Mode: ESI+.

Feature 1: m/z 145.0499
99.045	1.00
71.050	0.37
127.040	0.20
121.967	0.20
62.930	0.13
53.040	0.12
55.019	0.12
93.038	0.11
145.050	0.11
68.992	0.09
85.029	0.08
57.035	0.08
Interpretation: Ion formula C6H9O4+; adduct and structure open. Confidence 1.00. Eluted at 6.0 min.

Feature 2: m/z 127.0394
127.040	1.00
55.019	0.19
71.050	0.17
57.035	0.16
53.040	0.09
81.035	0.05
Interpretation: Ion formula C6H7O3+; adduct and structure open. Class: Pyrans. Confidence 1.00. Eluted at 6.0 min.

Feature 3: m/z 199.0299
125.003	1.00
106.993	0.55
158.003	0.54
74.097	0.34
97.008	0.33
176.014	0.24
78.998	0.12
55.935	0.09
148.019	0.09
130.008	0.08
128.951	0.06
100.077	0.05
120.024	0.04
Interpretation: Unassigned. Eluted at 6.0 min.

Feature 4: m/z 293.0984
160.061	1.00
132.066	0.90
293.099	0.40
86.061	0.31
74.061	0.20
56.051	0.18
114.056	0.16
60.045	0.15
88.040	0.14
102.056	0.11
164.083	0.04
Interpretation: EDTA, C10H16N2O8, [M+H]+, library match (level 2). SMILES OC(=O)CN(CCN(CC(=O)O)CC(=O)O)CC(=O)O No standard was run, so an isomer is possible. Compound class: Organic acids and derivatives / Carboxylic acids and derivatives. Eluted at 6.0 min.

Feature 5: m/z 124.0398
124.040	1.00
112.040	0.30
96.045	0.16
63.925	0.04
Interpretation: C6H6NO2+; most likely C6H5NO2 as [M+H]+. No structure assigned. Confidence 0.98. Eluted at 6.0 min.
Chance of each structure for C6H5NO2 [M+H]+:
Picolinic acid, O=C(O)c1ccccn1 0.27
5-hydroxypyridine-2-carbaldehyde, O=Cc1ccc(O)cn1 0.05
not listed 0.68

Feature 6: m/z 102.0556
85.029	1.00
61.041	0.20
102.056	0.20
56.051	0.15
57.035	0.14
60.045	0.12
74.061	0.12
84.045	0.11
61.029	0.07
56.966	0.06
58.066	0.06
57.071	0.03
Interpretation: Ion formula C4H8NO2+; adduct and structure open. Confidence 0.92. Eluted at 6.1 min.

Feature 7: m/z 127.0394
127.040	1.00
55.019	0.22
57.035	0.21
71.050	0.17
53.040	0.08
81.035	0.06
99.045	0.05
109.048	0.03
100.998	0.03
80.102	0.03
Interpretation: Ion formula C6H7O3+; adduct and structure open. Class: Pyrans. Confidence 1.00. Eluted at 6.1 min.

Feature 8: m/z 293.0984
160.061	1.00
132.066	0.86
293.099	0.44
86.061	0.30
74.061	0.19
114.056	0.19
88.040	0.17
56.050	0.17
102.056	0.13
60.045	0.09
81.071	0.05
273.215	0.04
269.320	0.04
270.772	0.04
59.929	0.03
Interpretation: Level 2: EDTA | C10H16N2O8 | [M+H]+ | O=C(O)CN(CCN(CC(=O)O)CC(=O)O)CC(=O)O. Compound class: Carboxylic acids and derivatives. Eluted at 6.1 min.

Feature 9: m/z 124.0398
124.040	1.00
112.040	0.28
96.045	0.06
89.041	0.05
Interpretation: C6H6NO2+; most likely C6H5NO2 as [M+H]+. No structure assigned. Class: Pyridines and derivatives. Confidence 0.93. Eluted at 6.2 min.
Chance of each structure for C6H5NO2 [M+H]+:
4H-pyrano[3,2-d][1,2]oxazole, C1=COc2oncc2C1 0.11
4-oxopyridine-1-carbaldehyde, O=Cn1ccc(=O)cc1 0.06
4-oxo-3H-pyridine-2-carbaldehyde, O=CC1=NC=CC(=O)C1 0.04
not listed 0.79

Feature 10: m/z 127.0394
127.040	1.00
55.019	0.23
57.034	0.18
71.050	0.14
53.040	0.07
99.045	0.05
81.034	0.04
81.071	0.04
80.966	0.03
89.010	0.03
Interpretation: Ion formula C6H7O3+; adduct and structure open. Class: Pyrans. Confidence 1.00. Eluted at 6.2 min.

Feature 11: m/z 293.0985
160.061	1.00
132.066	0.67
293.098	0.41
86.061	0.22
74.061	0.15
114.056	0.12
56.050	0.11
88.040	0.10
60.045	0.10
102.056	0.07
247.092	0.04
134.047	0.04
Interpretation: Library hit: EDTA; C10H16N2O8; [M+H]+; O=C(O)CN(CCN(CC(=O)O)CC(=O)O)CC(=O)O. Eluted at 6.2 min.

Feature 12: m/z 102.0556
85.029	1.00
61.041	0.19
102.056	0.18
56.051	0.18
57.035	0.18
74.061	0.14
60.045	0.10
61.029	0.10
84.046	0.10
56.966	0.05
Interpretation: Ion formula C4H8NO2+; adduct and structure open. Confidence 0.92. Eluted at 6.3 min.

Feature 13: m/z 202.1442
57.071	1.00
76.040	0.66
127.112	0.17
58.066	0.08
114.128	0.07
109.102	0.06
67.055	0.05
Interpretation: [M+H]+ of Capryloylglycine (C10H19NO3); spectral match. CCCCCCCC(O)=NCC(=O)O Isomers are not excluded. Class: Carboxylic acids and derivatives. Eluted at 6.3 min.

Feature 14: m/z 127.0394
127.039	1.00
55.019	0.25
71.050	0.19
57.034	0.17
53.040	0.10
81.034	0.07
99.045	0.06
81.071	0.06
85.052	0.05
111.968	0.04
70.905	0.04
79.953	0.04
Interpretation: Ion formula C6H7O3+; adduct and structure open. Confidence 1.00. Eluted at 6.3 min.

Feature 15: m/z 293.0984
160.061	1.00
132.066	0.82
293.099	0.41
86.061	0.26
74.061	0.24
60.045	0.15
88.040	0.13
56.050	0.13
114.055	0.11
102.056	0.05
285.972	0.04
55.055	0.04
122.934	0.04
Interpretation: [M+H]+, C10H16N2O8, O=C(O)CN(CCN(CC(=O)O)CC(=O)O)CC(=O)O, EDTA [level 2]. Eluted at 6.4 min.

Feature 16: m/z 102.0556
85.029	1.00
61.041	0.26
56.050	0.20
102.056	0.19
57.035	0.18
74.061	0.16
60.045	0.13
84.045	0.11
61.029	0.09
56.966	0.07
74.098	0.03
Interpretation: Ion formula C4H8NO2+; adduct and structure open. Confidence 0.92. Eluted at 6.4 min.

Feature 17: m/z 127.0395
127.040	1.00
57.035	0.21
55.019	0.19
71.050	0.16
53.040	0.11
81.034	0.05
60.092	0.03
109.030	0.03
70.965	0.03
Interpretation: Ion formula C6H7O3+; adduct and structure open. Class: Pyrans. Confidence 1.00. Eluted at 6.4 min.

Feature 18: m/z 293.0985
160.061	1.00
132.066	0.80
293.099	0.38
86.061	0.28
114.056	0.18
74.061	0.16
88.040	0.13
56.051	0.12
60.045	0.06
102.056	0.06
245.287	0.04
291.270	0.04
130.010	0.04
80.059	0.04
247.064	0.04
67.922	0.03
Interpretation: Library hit: EDTA; C10H16N2O8; [M+H]+; C(=O)(O)CN(CCN(CC(=O)O)CC(=O)O)CC(=O)O. A positional isomer or stereoisomer could give the same spectrum. Class: Organic acids and derivatives > Carboxylic acids and derivatives. Eluted at 6.5 min.

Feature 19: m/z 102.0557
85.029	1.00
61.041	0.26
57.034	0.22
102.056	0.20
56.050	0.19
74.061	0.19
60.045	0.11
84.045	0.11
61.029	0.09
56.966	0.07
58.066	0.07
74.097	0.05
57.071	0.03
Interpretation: Ion formula C4H8NO2+; adduct and structure open. Confidence 0.92. Eluted at 6.5 min.

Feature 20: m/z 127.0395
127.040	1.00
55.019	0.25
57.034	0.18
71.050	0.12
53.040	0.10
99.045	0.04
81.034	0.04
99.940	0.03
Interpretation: Ion formula C6H7O3+; adduct and structure open. Class: Pyrans. Confidence 1.00. Eluted at 6.5 min.

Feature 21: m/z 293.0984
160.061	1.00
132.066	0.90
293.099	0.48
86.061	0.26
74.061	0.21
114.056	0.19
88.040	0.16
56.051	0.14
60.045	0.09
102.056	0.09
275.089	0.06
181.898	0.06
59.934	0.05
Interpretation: Level 2: EDTA | C10H16N2O8 | [M+H]+ | C(=O)(O)CN(CCN(CC(=O)O)CC(=O)O)CC(=O)O. Eluted at 6.6 min.

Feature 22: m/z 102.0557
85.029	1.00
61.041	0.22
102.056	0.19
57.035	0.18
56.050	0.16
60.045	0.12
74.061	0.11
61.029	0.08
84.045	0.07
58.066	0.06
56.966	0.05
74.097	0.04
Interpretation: Ion formula C4H8NO2+; adduct and structure open. Confidence 0.92. Eluted at 6.6 min.

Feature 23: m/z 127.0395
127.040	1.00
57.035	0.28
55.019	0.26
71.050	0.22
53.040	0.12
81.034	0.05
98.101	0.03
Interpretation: Ion formula C6H7O3+; adduct and structure open. Confidence 1.00. Eluted at 6.6 min.

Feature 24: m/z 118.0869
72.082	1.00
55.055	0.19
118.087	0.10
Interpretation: Ion formula C5H12NO2+; adduct and structure open. Class: Carboxylic acids and derivatives. Confidence 1.00. Eluted at 6.7 min.

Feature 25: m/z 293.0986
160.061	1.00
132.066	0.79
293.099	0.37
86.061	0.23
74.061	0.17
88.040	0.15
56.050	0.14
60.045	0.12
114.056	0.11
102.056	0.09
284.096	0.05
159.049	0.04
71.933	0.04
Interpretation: Level 2: EDTA | C10H16N2O8 | [M+H]+ | OC(=O)CN(CCN(CC(=O)O)CC(=O)O)CC(=O)O Regioisomers cannot be ruled out by MS2. Compound class: Carboxylic acids and derivatives. Eluted at 6.7 min.

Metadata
Organism or sample type: Mus musculus domesticus
Instrument: Q Exactive
Study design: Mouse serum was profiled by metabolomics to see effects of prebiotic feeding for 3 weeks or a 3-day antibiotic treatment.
This injection: material: serum
Study: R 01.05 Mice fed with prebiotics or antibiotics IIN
